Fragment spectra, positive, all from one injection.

Spectrum(id="S1", parent_mz=458.2987, charge_state="1+", mz_array=[70.0655, 72.0811, 86.0966, 129.1023, 133.0609, 147.0766, 185.1651, 199.1807, 213.1602, 227.1758, 229.1187, 232.1297, 246.1450, 296.2213], intensity_array=[163, 315, 999, 42, 207, 70, 327, 81, 298, 88, 44, 66, 263, 49], assignment=["C4H8N+", "C4H10N+", "C5H12N+", "C6H13N2O+", "C4H9N2O3+", "C5H11N2O3+", "C10H21N2O+", "C11H23N2O+", "C11H21N2O2+", "C12H23N2O2+", "C10H17N2O4+", "C9H18N3O4+", "C10H20N3O4+", ""])
Assignment: C21H40N5O6+; most likely C21H39N5O6 as [M+H]+. No structure assigned. Retention 7.8 min.

Spectrum(id="S2", parent_mz=445.2664, charge_state="1+", mz_array=[70.0656, 72.0812, 86.0967, 116.0707, 148.0606, 157.1339, 171.1496, 185.1290, 185.1652, 199.1445, 213.1602, 233.1137, 247.1292, 261.1445], intensity_array=[253, 751, 999, 79, 110, 132, 206, 81, 130, 155, 100, 105, 170, 134], assignment=["C4H8N+", "C4H10N+", "C5H12N+", "C5H10NO2+", "C5H10NO4+", "C8H17N2O+", "C9H19N2O+", "C9H17N2O2+", "C10H21N2O+", "C10H19N2O2+", "C11H21N2O2+", "C9H17N2O5+", "C10H19N2O5+", "C11H21N2O5+"])
Assignment: C20H37N4O7+; most likely C20H36N4O7 as [M+H]+. No structure assigned. Retention 7.8 min.

Spectrum(id="S3", parent_mz=167.1182, charge_state="1+", mz_array=[124.0996, 136.0997, 137.1075, 139.0868, 149.1076, 167.1182], intensity_array=[22, 38, 672, 26, 663, 999], assignment=["", "", "C8H13N2+ (loss of CH2O)", "", "C9H13N2+ (loss of H2O)", "C9H15N2O+ (precursor)"])
Assignment: C9H15N2O+; most likely C9H14N2O as [M+H]+. No structure assigned. Retention 7.8 min.
Ranked candidates for C9H14N2O [M+H]+: 2-(3,5,6-trimethylpyrazin-2-yl)ethanol, Cc1nc(C)c(CCO)nc1C, p=0.18; something else, p=0.82

Spectrum(id="S4", parent_mz=232.1911, charge_state="1+", mz_array=[81.0701, 83.0858, 93.0701, 95.0857, 105.0701, 119.0857, 133.1014, 135.1171, 137.1326, 161.1327, 178.1593, 196.1698, 214.1805, 232.1911], intensity_array=[205, 73, 46, 283, 40, 85, 48, 40, 51, 110, 41, 291, 999, 576], assignment=["C6H9+", "C6H11+", "C7H9+", "C7H11+", "", "C9H11+", "C10H13+ (loss of C2H13NO3)", "", "C10H17+ (loss of C2H9NO3)", "C12H17+ (loss of H9NO3)", "C12H20N+ (loss of 3 H2O)", "C12H22NO+ (loss of 2 H2O)", "C12H24NO2+ (loss of H2O)", "C12H26NO3+ (precursor)"])
Assignment: C12H26NO3+; most likely C12H25NO3 as [M+H]+. No structure assigned. Retention 7.8 min.

Spectrum(id="S5", parent_mz=316.2235, charge_state="1+", mz_array=[72.0811, 86.0966, 130.0653, 185.1651, 188.0708, 199.1807, 203.1394, 213.1601, 227.1758, 270.1238], intensity_array=[247, 999, 68, 326, 86, 130, 51, 118, 35, 36], assignment=["C4H10N+", "C5H12N+", "C9H8N+", "C10H21N2O+", "", "C11H23N2O+", "C9H19N2O3+", "C11H21N2O2+", "", ""])
Assignment: C15H30N3O4+; most likely C15H29N3O4 as [M+H]+. No structure assigned. Retention 7.8 min.

Spectrum(id="S6", parent_mz=243.1706, charge_state="1+", mz_array=[70.0655, 86.0966, 121.0761, 130.0864, 163.0868, 243.1703], intensity_array=[234, 372, 32, 999, 50, 67], assignment=["C4H8N+", "C5H12N+", "", "C6H12NO2+", "C9H11N2O+ (loss of C3H12O2)", "C12H23N2O3+ (precursor)"])
Assignment: C12H23N2O3+; most likely C12H22N2O3 as [M+H]+. No structure assigned. Retention 7.8 min.

Spectrum(id="S7", parent_mz=153.1025, charge_state="1+", mz_array=[94.0653, 123.0918, 124.0997, 135.0918, 153.1024], intensity_array=[98, 151, 59, 489, 999], assignment=["C6H8N+ (loss of C2H5NO)", "C7H11N2+ (loss of CH2O)", "", "C8H11N2+ (loss of H2O)", "C8H13N2O+ (precursor)"])
Assignment: C8H13N2O+; most likely C8H12N2O as [M+H]+. No structure assigned. Retention 7.8 min.
Ranked candidates for C8H12N2O [M+H]+: 2-(3,6-dimethylpyrazin-2-yl)ethanol, Cc1cnc(C)c(CCO)n1, p=0.30; 2-(5,6-dimethylpyrazin-2-yl)ethanol, Cc1ncc(CCO)nc1C, p=0.07; Cc1cnc(CCO)c(C)n1 (in silico), p=0.06; something else, p=0.57

Spectrum(id="S8", parent_mz=230.1754, charge_state="1+", mz_array=[79.0545, 81.0702, 93.0701, 95.0857, 107.0857, 109.1014, 135.1170, 153.1277, 159.1172, 168.1749, 170.1542, 194.1542, 212.1648, 230.1755], intensity_array=[151, 310, 313, 316, 178, 109, 682, 200, 81, 79, 96, 77, 74, 999], assignment=["C6H7+", "C6H9+", "C7H9+", "C7H11+", "C8H11+", "C8H13+", "C10H15+ (loss of C2H9NO3)", "C10H17O+ (loss of C2H7NO2)", "C12H15+ (loss of H9NO3)", "C11H22N+ (loss of CH2O3)", "C10H20NO+ (loss of C2H4O2)", "C12H20NO+ (loss of 2 H2O)", "C12H22NO2+ (loss of H2O)", "C12H24NO3+ (precursor)"])
Assignment: C12H24NO3+; most likely C12H23NO3 as [M+H]+. No structure assigned. Retention 7.8 min.

Spectrum(id="S9", parent_mz=403.2558, charge_state="1+", mz_array=[70.0655, 72.0812, 74.0604, 84.0446, 86.0966, 101.0712, 120.0808, 142.1229, 143.1173, 187.1084, 187.1444, 189.1237, 197.1287, 215.1394], intensity_array=[63, 281, 42, 54, 999, 39, 48, 81, 47, 73, 207, 172, 48, 117], assignment=["C4H8N+", "C4H10N+", "C3H8NO+", "C4H6NO+", "C5H12N+", "", "C8H10N+", "C8H16NO+", "C7H15N2O+", "C8H15N2O3+", "C9H19N2O2+", "C8H17N2O3+", "C10H17N2O2+", "C10H19N2O3+"])
Assignment: C18H35N4O6+; most likely C18H34N4O6 as [M+H]+. No structure assigned. Retention 7.8 min.

Spectrum(id="S10", parent_mz=469.1456, charge_state="1+", mz_array=[70.0292, 70.0655, 88.0395, 134.0450, 146.0603, 174.0553, 188.0709, 192.0658, 212.0711, 216.0660, 261.0871, 289.0820, 307.0923, 349.1038], intensity_array=[212, 95, 75, 49, 999, 238, 497, 54, 49, 123, 96, 117, 285, 83], assignment=["C3H4NO+", "C4H8N+", "C3H6NO2+", "C4H8NO4+", "C9H8NO+", "C10H8NO2+", "C11H10NO2+", "C10H10NO3+", "C13H10NO2+", "C12H10NO3+", "C13H13N2O4+", "C14H13N2O5+", "C14H15N2O6+", "C16H17N2O7+"])
Assignment: C20H25N2O11+; most likely C20H24N2O11 as [M+H]+. No structure assigned. Retention 7.8 min.
Ranked candidates for C20H24N2O11 [M+H]+: O=C(O)CC(NC(=O)CC1C(=O)N(C2OC(CO)C(O)C(O)C2O)c2ccccc21)C(=O)O, p=0.19; something else, p=0.81

Spectrum(id="S11", parent_mz=207.1020, charge_state="1+", mz_array=[91.0544, 105.0701, 117.0701, 119.0858, 128.0622, 129.0701, 133.1014, 143.0858, 145.0650, 147.0807, 161.0964, 165.0913, 189.0913, 207.1018], intensity_array=[313, 294, 106, 664, 83, 223, 77, 278, 60, 999, 162, 103, 162, 323], assignment=["C7H7+", "C8H9+", "C9H9+ (loss of C3H6O3)", "C9H11+ (loss of C3H4O3)", "", "C10H9+ (loss of C2H6O3)", "C10H13+ (loss of C2H2O3)", "C11H11+ (loss of CH2O2 + H2O)", "C10H9O+ (loss of C2H6O2)", "C10H11O+ (loss of C2H4O2)", "C11H13O+ (loss of CH2O2)", "C10H13O2+ (loss of C2H2O)", "C12H13O2+ (loss of H2O)", "C12H15O3+ (precursor)"])
Assignment: Ion formula C12H15O3+; adduct and structure open. Retention 7.9 min.

Spectrum(id="S12", parent_mz=382.1978, charge_state="1+", mz_array=[84.0810, 86.0967, 129.1024, 130.0865, 136.0759, 147.1130, 164.1072, 190.0866, 204.0692, 208.0972, 223.1081, 336.1921, 364.1876, 382.1978], intensity_array=[264, 58, 80, 202, 65, 245, 59, 507, 50, 999, 81, 158, 71, 356], assignment=["C5H10N+", "C5H12N+", "C6H13N2O+", "C6H12NO2+", "C8H10NO+", "C6H15N2O2+", "C10H14NO+", "C11H12NO2+", "", "C11H14NO3+", "C11H15N2O3+", "C17H26N3O4+ (loss of CH2O2)", "C18H26N3O5+ (loss of H2O)", "C18H28N3O6+ (precursor)"])
Assignment: C18H28N3O6+; most likely C18H27N3O6 as [M+H]+. No structure assigned. Retention 7.9 min.

Spectrum(id="S13", parent_mz=259.1653, charge_state="1+", mz_array=[70.0656, 72.0811, 84.0810, 85.0650, 86.0967, 100.1122, 101.1075, 120.0810, 129.1024, 130.0865, 147.1130, 259.1656], intensity_array=[49, 30, 999, 142, 36, 204, 48, 53, 424, 253, 101, 410], assignment=["C4H8N+", "C4H10N+", "C5H10N+", "C5H9O+", "C5H12N+", "", "C5H13N2+", "", "C6H13N2O+", "C6H12NO2+", "C6H15N2O2+", "C12H23N2O4+ (precursor)"])
Assignment: Level 3: related to the [M+H]+ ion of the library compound, CCCC=CC(=O)NC(CCCCN)C(=O)O, with +O (+15.9949 Da). 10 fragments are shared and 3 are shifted. That gives C12H22N2O4 ([M+H]+). Likely change: an extra oxygen (hydroxylated or oxidized form). The formula is firmer than the structure. Retention 7.9 min.

Spectrum(id="S14", parent_mz=431.2509, charge_state="1+", mz_array=[70.0655, 72.0812, 84.0446, 86.0966, 143.1180, 144.0657, 157.1336, 162.0764, 171.1131, 185.1650, 215.1395, 243.1339, 247.1291, 261.1447], intensity_array=[57, 330, 50, 999, 164, 59, 58, 138, 101, 58, 59, 53, 51, 134], assignment=["C4H8N+", "C4H10N+", "C4H6NO+", "C5H12N+", "C7H15N2O+", "C6H10NO3+", "C8H17N2O+", "C6H12NO4+", "C8H15N2O2+", "C10H21N2O+", "C10H19N2O3+", "C11H19N2O4+", "C10H19N2O5+", "C11H21N2O5+"])
Assignment: C19H35N4O7+; most likely C19H34N4O7 as [M+H]+. No structure assigned. Retention 7.9 min.

Spectrum(id="S15", parent_mz=326.2078, charge_state="1+", mz_array=[70.0655, 81.0450, 86.0967, 95.0605, 107.0605, 124.0872, 125.0712, 132.0809, 142.0977, 144.0809, 280.1180, 290.1862, 308.1967, 326.2077], intensity_array=[63, 617, 74, 190, 310, 402, 432, 161, 276, 53, 81, 254, 999, 880], assignment=["C4H8N+", "C4H5N2+", "C5H12N+", "C5H7N2+", "C6H7N2+", "C6H10N3+", "C6H9N2O+", "C9H10N+", "C6H12N3O+", "C10H10N+", "", "C16H24N3O2+ (loss of 2 H2O)", "C16H26N3O3+ (loss of H2O)", "C16H28N3O4+ (precursor)"])
Assignment: C16H28N3O4+; most likely C16H27N3O4 as [M+H]+. No structure assigned. Retention 7.9 min.

Spectrum(id="S16", parent_mz=283.1289, charge_state="1+", mz_array=[74.0240, 79.0546, 88.0395, 98.0238, 105.0701, 120.0810, 122.0966, 133.0625, 151.0757, 168.1023, 223.1081, 237.1238, 248.0920, 283.1286], intensity_array=[570, 135, 897, 143, 387, 130, 323, 245, 625, 999, 200, 268, 182, 226], assignment=["C2H4NO2+", "C6H7+", "C3H6NO2+", "C4H4NO2+", "C8H9+", "C8H10N+", "C8H12N+", "", "C9H11O2+", "C9H14NO2+", "C11H15N2O3+ (loss of C2H4O2)", "C12H17N2O3+ (loss of CH2O2)", "C13H14NO4+ (loss of H2O + NH3)", "C13H19N2O5+ (precursor)"])
Assignment: C13H19N2O5+; most likely C13H18N2O5 as [M+H]+. No structure assigned. Retention 7.9 min.
Ranked candidates for C13H18N2O5 [M+H]+: NC(CC(=O)O)C(=O)NC(CC1=CCC=CC1)C(=O)O, p=0.43; NC(CC(=O)O)C(=O)OC(=O)C(N)CC1=CCC=CC1, p=0.04; NC(CC1=CC(C(=O)C(N)CC(=O)O)C=CC1)C(=O)O, p=0.03; something else, p=0.50

Spectrum(id="S17", parent_mz=417.2354, charge_state="1+", mz_array=[70.0655, 72.0811, 86.0966, 143.1179, 157.1337, 171.1130, 183.1131, 185.1287, 189.1236, 201.1236, 229.1186, 247.1291], intensity_array=[39, 156, 999, 71, 50, 52, 38, 39, 92, 124, 88, 48], assignment=["", "C4H10N+", "C5H12N+", "C7H15N2O+", "C8H17N2O+", "C8H15N2O2+", "", "", "C8H17N2O3+", "C9H17N2O3+", "C10H17N2O4+", "C10H19N2O5+"])
Assignment: C18H33N4O7+; most likely C18H32N4O7 as [M+H]+. No structure assigned. Retention 7.9 min.

Spectrum(id="S18", parent_mz=271.2018, charge_state="1+", mz_array=[70.0655, 89.0420, 93.0701, 95.0856, 103.0544, 116.0708, 156.1386, 174.1492, 254.1752, 271.2017], intensity_array=[444, 35, 36, 60, 30, 999, 205, 68, 31, 892], assignment=["C4H8N+", "", "", "C7H11+", "", "C5H10NO2+", "C9H18NO+", "C9H20NO2+ (loss of C5H7NO)", "", "C14H27N2O3+ (precursor)"])
Assignment: C14H27N2O3+; most likely C14H26N2O3 as [M+H]+. No structure assigned. Likely class: Carboxylic acids and derivatives. Retention 7.9 min.
Ranked candidates for C14H26N2O3 [M+H]+: NCCCCCCCCC(=O)N1CCCC1C(=O)O (in silico), p=0.17; C=CCC(NC(=O)CCC(CCN)C(C)C)C(=O)O, p=0.03; something else, p=0.80

Spectrum(id="S19", parent_mz=333.1817, charge_state="1+", mz_array=[70.0655, 72.0812, 84.0811, 86.0966, 93.0700, 100.0759, 103.0543, 121.0650, 156.1386, 163.0869, 181.0973, 195.1130, 213.1237, 333.1814], intensity_array=[133, 85, 51, 134, 95, 59, 52, 618, 952, 86, 140, 77, 315, 999], assignment=["C4H8N+", "C4H10N+", "C5H10N+", "C5H12N+", "C7H9+", "C5H10NO+", "C8H7+", "C8H9O+", "C9H18NO+", "C9H11N2O+", "C9H13N2O2+", "C10H15N2O2+", "C10H17N2O3+", "C18H25N2O4+ (precursor)"])
Assignment: Best ion formula, uncertain: C18H25N2O4+. Retention 7.9 min.

Spectrum(id="S20", parent_mz=401.2766, charge_state="1+", mz_array=[70.0655, 72.0811, 86.0966, 175.1077, 185.1652, 189.1236, 199.1808, 213.1601, 227.1759], intensity_array=[46, 206, 999, 60, 245, 155, 118, 163, 103], assignment=["C4H8N+", "C4H10N+", "C5H12N+", "C7H15N2O3+", "C10H21N2O+", "C8H17N2O3+", "C11H23N2O+", "C11H21N2O2+", "C12H23N2O2+"])
Assignment: C19H37N4O5+; most likely C19H36N4O5 as [M+H]+. No structure assigned. Retention 7.9 min.

Spectrum(id="S21", parent_mz=135.0918, charge_state="1+", mz_array=[79.0545, 91.0544, 93.0700, 94.0655, 95.0492, 105.0701, 107.0493, 107.0857, 109.0651, 115.0545, 117.0700, 119.0494, 125.0713, 135.0918], intensity_array=[248, 580, 158, 47, 58, 153, 326, 191, 44, 69, 105, 46, 33, 999], assignment=["C6H7+ (loss of C2H4N2)", "C7H7+ (loss of CH4N2)", "C7H9+ (loss of CH2N2)", "C6H8N+ (loss of C2H3N)", "", "", "", "", "", "", "", "", "", "C8H11N2+ (precursor)"])
Assignment: Ion formula C8H11N2+; adduct and structure open. Retention 7.9 min.

Spectrum(id="S22", parent_mz=399.2611, charge_state="1+", mz_array=[70.0656, 72.0812, 86.0967, 116.0708, 143.1182, 157.1340, 171.1132, 173.0925, 183.1496, 185.1288, 211.1445, 215.1396, 284.1969, 286.1763], intensity_array=[541, 446, 999, 515, 110, 239, 94, 188, 195, 448, 123, 100, 121, 108], assignment=["C4H8N+", "C4H10N+", "C5H12N+", "C5H10NO2+", "C7H15N2O+", "C8H17N2O+", "C8H15N2O2+", "C7H13N2O3+", "C10H19N2O+", "C9H17N2O2+", "C11H19N2O2+", "C10H19N2O3+", "C14H26N3O3+", "C13H24N3O4+"])
Assignment: C19H35N4O5+; most likely C19H34N4O5 as [M+H]+. No structure assigned. Retention 7.9 min.
Ranked candidates for C19H34N4O5 [M+H]+: CCC(C)C(N)C(=O)NC(C)C(=O)NC(C(=O)N1CCCC1C(=O)O)C(C)C, p=0.05; CC(C)CC(NC(=O)C(C)N)C(=O)NC(C(=O)N1CCCC1C(=O)O)C(C)C (in silico), p=0.03; CCC(C)C(NC(=O)C(C)N)C(=O)NC(C(=O)N1CCCC1C(=O)O)C(C)C (in silico), p=0.03; something else, p=0.89

Spectrum(id="S23", parent_mz=301.2122, charge_state="1+", mz_array=[70.0656, 85.0888, 86.0967, 88.0759, 138.1280, 142.1230, 156.1387, 301.2123], intensity_array=[73, 37, 33, 87, 34, 150, 999, 147], assignment=["C4H8N+", "", "", "C4H10NO+", "", "C8H16NO+", "C9H18NO+", "C15H29N2O4+ (precursor)"])
Assignment: C15H29N2O4+; most likely C15H28N2O4 as [M+H]+. No structure assigned. Likely class: Carboxylic acids and derivatives. Retention 7.9 min.

Spectrum(id="S24", parent_mz=502.2292, charge_state="1+", mz_array=[72.0812, 79.0546, 86.0967, 98.0603, 107.0858, 125.0600, 135.0807, 142.0866, 160.0972, 163.0758, 181.0863, 325.1288, 343.1396, 502.2289], intensity_array=[59, 74, 215, 61, 150, 197, 999, 524, 235, 540, 260, 97, 86, 123], assignment=["C4H10N+", "C6H7+", "C5H12N+", "C5H8NO+", "C8H11+", "C7H9O2+", "C9H11O+", "C7H12NO2+", "C7H14NO3+", "C10H11O2+", "C10H13O3+", "C16H21O7+", "C16H23O8+", "C23H36NO11+ (precursor)"])
Assignment: Best ion formula, uncertain: C23H36NO11+. Retention 7.9 min.

Spectrum(id="S25", parent_mz=388.2450, charge_state="1+", mz_array=[72.0812, 84.0447, 86.0967, 102.0551, 144.0659, 162.0765, 199.1809, 227.1761, 275.1604], intensity_array=[35, 95, 999, 40, 191, 326, 311, 122, 96], assignment=["", "C4H6NO+", "C5H12N+", "C4H8NO2+", "C6H10NO3+", "C6H12NO4+", "C11H23N2O+", "C12H23N2O2+", "C12H23N2O5+"])
Assignment: C18H34N3O6+; most likely C18H33N3O6 as [M+H]+. No structure assigned. Retention 8.0 min.

Spectrum(id="S26", parent_mz=165.0914, charge_state="1+", mz_array=[79.0545, 91.0544, 95.0493, 103.0544, 105.0701, 109.0650, 119.0494, 119.0858, 123.0443, 124.0523, 133.0651, 137.0600, 147.0443, 165.0913], intensity_array=[103, 69, 58, 80, 999, 52, 67, 33, 35, 39, 987, 932, 151, 328], assignment=["", "", "", "", "C8H9+ (loss of C2H4O2)", "C7H9O+ (loss of C3H4O)", "", "", "", "", "C9H9O+ (loss of CH4O)", "C8H9O2+ (loss of C2H4)", "", "C10H13O2+ (precursor)"])
Assignment: Tentative: Isoeugenol (C10H12O2, [M+H]+), CC=Cc1ccc(O)c(OC)c1, or a close isomer. Retention 8.0 min.

Spectrum(id="S27", parent_mz=187.1234, charge_state="1+", mz_array=[70.0656, 143.0732, 143.0858, 144.0811, 155.0733, 158.0968, 168.0812, 170.0968, 187.1246], intensity_array=[32, 53, 50, 283, 69, 792, 60, 999, 45], assignment=["", "", "C11H11+ (loss of CH4N2)", "C10H10N+ (loss of C2H5N)", "", "C11H12N+ (loss of CH3N)", "", "C12H12N+ (loss of NH3)", "C12H15N2+ (precursor)"])
Assignment: C12H15N2+; most likely C12H14N2 as [M+H]+. No structure assigned. Retention 8.0 min.
Ranked candidates for C12H14N2 [M+H]+: Tetrahydroharman, CC1NCCc2c1[nH]c1ccccc21, p=0.30; 1-methyl-2,3,4,5-tetrahydro-1H-pyrido[4,3-b]indole, CC1NCCc2[nH]c3ccccc3c21, p=0.06; CC1NCCc2c[nH]c3cccc1c23, p=0.03; something else, p=0.61

Spectrum(id="S28", parent_mz=170.0967, charge_state="1+", mz_array=[115.0544, 128.0622, 129.0701, 130.0653, 142.0653, 142.0778, 143.0858, 152.0713, 153.0701, 154.0654, 155.0733, 168.0811, 170.0967], intensity_array=[18, 90, 63, 44, 20, 17, 200, 11, 45, 94, 312, 232, 999], assignment=["C9H7+ (loss of C3H5N)", "C10H8+•", "C10H9+ (loss of C2H3N)", "C9H8N+ (loss of C3H4)", "C10H8N+ (loss of C2H4)", "", "C11H11+ (loss of HCN)", "", "C12H9+ (loss of NH3)", "C11H8N+ (loss of CH4)", "C11H9N+•", "", "C12H12N+ (precursor)"])
Assignment: Ion formula C12H12N+; adduct and structure open. Retention 8.0 min.

Spectrum(id="S29", parent_mz=387.2611, charge_state="1+", mz_array=[70.0655, 72.0812, 86.0967, 129.1024, 132.1021, 143.1179, 156.1389, 157.0976, 171.1135, 171.1496, 189.1237, 199.1444, 203.1394, 256.1659], intensity_array=[59, 999, 372, 51, 78, 87, 41, 52, 37, 435, 99, 208, 37, 48], assignment=["C4H8N+", "C4H10N+", "C5H12N+", "C6H13N2O+", "C6H14NO2+", "C7H15N2O+", "C9H18NO+", "C7H13N2O2+", "", "C9H19N2O+", "C8H17N2O3+", "C10H19N2O2+", "", "C12H22N3O3+"])
Assignment: C18H35N4O5+; most likely C18H34N4O5 as [M+H]+. No structure assigned. Likely class: Polypeptides. Retention 8.0 min.
Ranked candidates for C18H34N4O5 [M+H]+: CCC(C)C(NC(=O)C(NC(=O)C(NC(=O)CN)C(C)C)C(C)C)C(=O)O (in silico), p=0.08; CC(C)CC(NC(=O)C(NC(=O)C(NC(=O)CN)C(C)C)C(C)C)C(=O)O (in silico), p=0.03; something else, p=0.89

Spectrum(id="S30", parent_mz=307.1651, charge_state="1+", mz_array=[84.0811, 91.0545, 98.0965, 119.0494, 130.0865, 147.0443, 161.1289, 307.1650], intensity_array=[136, 30, 39, 127, 128, 999, 388, 112], assignment=["C5H10N+", "", "", "C8H7O+", "C6H12NO2+", "C9H7O2+", "C7H17N2O2+", "C16H23N2O4+ (precursor)"])
Assignment: C16H23N2O4+; most likely C16H22N2O4 as [M+H]+. No structure assigned. Retention 8.0 min.

Spectrum(id="S31", parent_mz=245.1862, charge_state="1+", mz_array=[72.0812, 86.0967, 131.0494, 132.1022, 146.1178, 185.1653, 245.1868], intensity_array=[504, 999, 63, 247, 203, 39, 58], assignment=["C4H10N+", "C5H12N+", "C9H7O+", "C6H14NO2+", "C7H16NO2+ (loss of C5H9NO)", "", "C12H25N2O3+ (precursor)"])
Assignment: C12H25N2O3+; most likely C12H24N2O3 as [M+H]+. No structure assigned. Retention 8.0 min.

Spectrum(id="S32", parent_mz=348.2752, charge_state="1+", mz_array=[79.0545, 81.0701, 93.0700, 95.0857, 107.0857, 109.1014, 121.1014, 135.1171, 268.2637, 276.2320, 294.2426, 312.2531, 330.2642, 348.2752], intensity_array=[79, 150, 104, 149, 65, 62, 56, 45, 215, 45, 111, 144, 270, 999], assignment=["C6H7+", "C6H9+", "C7H9+", "C7H11+", "C8H11+", "C8H13+", "C9H13+", "C10H15+", "C17H34NO+ (loss of CH4O4)", "C18H30NO+ (loss of H8O4)", "C18H32NO2+ (loss of 3 H2O)", "C18H34NO3+ (loss of 2 H2O)", "C18H36NO4+ (loss of H2O)", "C18H38NO5+ (precursor)"])
Assignment: C18H38NO5+; most likely C18H37NO5 as [M+H]+. No structure assigned. Retention 8.0 min.

Spectrum(id="S33", parent_mz=209.1177, charge_state="1+", mz_array=[79.0545, 91.0544, 93.0700, 105.0701, 107.0493, 107.0857, 121.0650, 121.1014, 131.0858, 145.1014, 149.0964, 163.1120, 191.1069, 209.1176], intensity_array=[289, 163, 318, 231, 158, 460, 335, 280, 999, 426, 853, 298, 357, 564], assignment=["C6H7+", "C7H7+", "C7H9+", "C8H9+", "C7H7O+", "C8H11+", "C8H9O+ (loss of C4H8O2)", "C9H13+ (loss of C3H4O3)", "C10H11+ (loss of C2H6O3)", "C11H13+ (loss of CH2O2 + H2O)", "C10H13O+ (loss of C2H4O2)", "C11H15O+ (loss of CH2O2)", "C12H15O2+ (loss of H2O)", "C12H17O3+ (precursor)"])
Assignment: Ion formula C12H17O3+; adduct and structure open. Retention 8.0 min.

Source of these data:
Species: Solanum lycopersicum
Instrument: Q Exactive
Study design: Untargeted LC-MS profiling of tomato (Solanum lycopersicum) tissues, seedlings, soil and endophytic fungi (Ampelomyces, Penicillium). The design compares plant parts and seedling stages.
This injection: method: Scherzo column, positive ESI, Q Exactive; extract: methanol-water (1:1); material: Endocarp
Dataset: Tomato Endophyte Positive Mode
